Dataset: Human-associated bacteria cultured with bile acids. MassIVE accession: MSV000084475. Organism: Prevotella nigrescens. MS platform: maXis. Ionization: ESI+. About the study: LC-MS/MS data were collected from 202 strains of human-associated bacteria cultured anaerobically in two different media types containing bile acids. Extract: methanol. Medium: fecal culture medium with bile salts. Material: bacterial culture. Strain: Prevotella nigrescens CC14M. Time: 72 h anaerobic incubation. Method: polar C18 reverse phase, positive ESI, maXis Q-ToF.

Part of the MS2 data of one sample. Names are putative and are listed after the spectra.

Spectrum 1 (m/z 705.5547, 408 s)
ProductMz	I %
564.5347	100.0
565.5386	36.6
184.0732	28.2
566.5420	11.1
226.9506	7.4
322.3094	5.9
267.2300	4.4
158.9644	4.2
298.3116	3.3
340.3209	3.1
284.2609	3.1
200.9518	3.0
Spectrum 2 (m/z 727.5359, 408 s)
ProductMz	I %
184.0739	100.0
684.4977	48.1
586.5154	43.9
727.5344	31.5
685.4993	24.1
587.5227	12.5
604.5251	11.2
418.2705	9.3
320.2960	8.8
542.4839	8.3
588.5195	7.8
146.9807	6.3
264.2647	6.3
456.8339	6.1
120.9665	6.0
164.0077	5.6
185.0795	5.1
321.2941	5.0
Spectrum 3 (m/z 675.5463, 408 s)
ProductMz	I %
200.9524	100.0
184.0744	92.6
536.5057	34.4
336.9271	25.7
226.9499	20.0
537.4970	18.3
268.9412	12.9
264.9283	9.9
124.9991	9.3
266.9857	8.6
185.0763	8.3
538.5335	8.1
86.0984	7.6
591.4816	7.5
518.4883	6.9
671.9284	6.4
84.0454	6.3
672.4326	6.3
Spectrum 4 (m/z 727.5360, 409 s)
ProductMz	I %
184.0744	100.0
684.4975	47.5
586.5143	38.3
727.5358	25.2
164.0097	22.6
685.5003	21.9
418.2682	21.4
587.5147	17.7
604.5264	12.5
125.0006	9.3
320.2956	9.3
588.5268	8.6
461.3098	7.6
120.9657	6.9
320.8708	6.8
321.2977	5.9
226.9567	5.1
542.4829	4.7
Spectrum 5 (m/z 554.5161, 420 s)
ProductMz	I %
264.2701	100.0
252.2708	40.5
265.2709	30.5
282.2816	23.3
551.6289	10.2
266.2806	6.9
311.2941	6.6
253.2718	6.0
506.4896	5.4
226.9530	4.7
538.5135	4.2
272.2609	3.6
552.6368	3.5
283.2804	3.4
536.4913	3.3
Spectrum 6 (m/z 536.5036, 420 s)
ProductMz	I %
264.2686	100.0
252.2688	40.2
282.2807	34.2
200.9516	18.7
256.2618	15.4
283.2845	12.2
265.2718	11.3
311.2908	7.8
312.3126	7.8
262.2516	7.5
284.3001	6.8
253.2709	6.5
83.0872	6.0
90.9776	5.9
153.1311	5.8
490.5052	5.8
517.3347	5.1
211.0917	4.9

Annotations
1 (705.5547): The ion is C38H78N2O7P+.
2 (727.5359): The ion is C38H77N2NaO7P+. Another ion of the same compound would help confirm this.
3 (675.5463): Fragment formulas: 536.5057 C34H66NO3+, 184.0744 C5H15NO4P+, 124.9991 C4HN2O3+, 84.0454 C4H6NO+. SM 32:1;O2, C37H75N2O6P, [M+H]+; sphingomyelin by its class-specific fragments. Only the total of carbons and double bonds is known.
4 (727.5360): The ion is C38H77N2NaO7P+. Another ion of the same compound would help confirm this.
5 (554.5161): Likely formula C34H67NO4 ([M+H]+, ion C34H68NO4+).
6 (536.5036): Head-group and chain ions give ceramide: Cer 18:1;O2/16:1, C34H65NO3, [M+H]+. Double-bond positions are not determined.
